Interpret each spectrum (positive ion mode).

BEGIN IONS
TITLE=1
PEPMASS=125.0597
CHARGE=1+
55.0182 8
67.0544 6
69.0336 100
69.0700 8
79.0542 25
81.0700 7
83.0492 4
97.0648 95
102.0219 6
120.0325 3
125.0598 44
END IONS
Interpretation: Composition C7H9O2+; not identified further. Elutes at 8.6 min.
Peak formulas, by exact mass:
- 55.0182: C3H3O+ loss of C4H6O
- 67.0544: C5H7+ loss of C2H2O2
- 69.0336: C4H5O+ loss of C3H4O
- 69.0700: C5H9+ loss of C2O2
- 79.0542: C6H7+ loss of CH2O2
- 81.0700: C6H9+ loss of CO2
- 97.0648: C6H9O+ loss of CO
- 125.0598: C7H9O2+ precursor

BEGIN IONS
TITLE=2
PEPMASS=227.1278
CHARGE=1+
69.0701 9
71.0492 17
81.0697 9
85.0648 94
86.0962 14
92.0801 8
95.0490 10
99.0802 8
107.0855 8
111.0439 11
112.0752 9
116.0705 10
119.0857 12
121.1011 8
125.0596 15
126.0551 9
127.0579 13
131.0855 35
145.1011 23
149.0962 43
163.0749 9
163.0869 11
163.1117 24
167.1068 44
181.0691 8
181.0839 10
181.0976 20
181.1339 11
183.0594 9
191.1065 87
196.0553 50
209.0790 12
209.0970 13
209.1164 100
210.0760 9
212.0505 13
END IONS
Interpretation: Best formula C12H18O4 as [M+H]+; not identified further. Elutes at 8.6 min.
Peak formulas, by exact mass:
- 69.0701: C5H9+
- 71.0492: C4H7O+
- 81.0697: C6H9+
- 85.0648: C5H9O+
- 95.0490: C6H7O+
- 99.0802: C6H11O+
- 107.0855: C8H11+
- 111.0439: C6H7O2+
- 119.0857: C9H11+
- 121.1011: C9H13+
- 125.0596: C7H9O2+
- 131.0855: C10H11+ loss of C2H8O4
- 145.1011: C11H13+ loss of CH6O4
- 149.0962: C10H13O+ loss of C2H6O3
- 163.0749: C10H11O2+ loss of C2H8O2
- 163.1117: C11H15O+ loss of CH2O2 + H2O
- 167.1068: C10H15O2+ loss of C2H4O2
- 191.1065: C12H15O2+ loss of 2 H2O
- 209.1164: C12H17O3+ loss of H2O

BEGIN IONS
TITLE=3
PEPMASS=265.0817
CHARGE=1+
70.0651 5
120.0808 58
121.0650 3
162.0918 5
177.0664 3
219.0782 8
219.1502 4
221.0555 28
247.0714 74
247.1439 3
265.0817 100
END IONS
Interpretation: C12H13N2O5+; most likely C12H12N2O5 as [M+H]+. No structure assigned. Elutes at 8.6 min.
Peak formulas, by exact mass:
- 70.0651: C4H8N+
- 120.0808: C8H10N+
- 121.0650: C8H9O+
- 162.0918: C10H12NO+
- 177.0664: C9H9N2O2+ loss of C3H4O3
- 221.0555: C10H9N2O4+ loss of C2H4O
- 247.0714: C12H11N2O4+ loss of H2O
- 265.0817: C12H13N2O5+ precursor

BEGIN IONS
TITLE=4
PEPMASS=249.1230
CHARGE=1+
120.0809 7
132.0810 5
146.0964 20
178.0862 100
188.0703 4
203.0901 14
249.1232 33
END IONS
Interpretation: C13H17N2O3+; most likely C13H16N2O3 as [M+H]+. No structure assigned. Elutes at 8.6 min.
Peak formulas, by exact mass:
- 120.0809: C8H10N+
- 132.0810: C9H10N+
- 146.0964: C10H12N+
- 178.0862: C10H12NO2+ loss of C3H5NO
- 249.1232: C13H17N2O3+ precursor
Chance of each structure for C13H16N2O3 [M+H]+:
- CC(N)C(=O)N1Cc2ccccc2CC1C(=O)O (0.28)
- CNCC(=O)N1Cc2ccccc2CC1C(=O)O (0.04)
- something else (0.68)

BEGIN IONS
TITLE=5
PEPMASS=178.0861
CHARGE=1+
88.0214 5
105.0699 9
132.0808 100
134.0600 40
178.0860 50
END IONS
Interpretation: Composition C10H12NO2+; not identified further. May be an in-source fragment of scan 4. Elutes at 8.6 min.
Peak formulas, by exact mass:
- 105.0699: C8H9+ loss of C2H3NO2
- 132.0808: C9H10N+ loss of CH2O2
- 134.0600: C8H8NO+ loss of C2H4O
- 178.0860: C10H12NO2+ precursor

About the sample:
Sample origin: Homo sapiens
Treatment: vegan diet
Material: stool
Extract: lyophilized
Method: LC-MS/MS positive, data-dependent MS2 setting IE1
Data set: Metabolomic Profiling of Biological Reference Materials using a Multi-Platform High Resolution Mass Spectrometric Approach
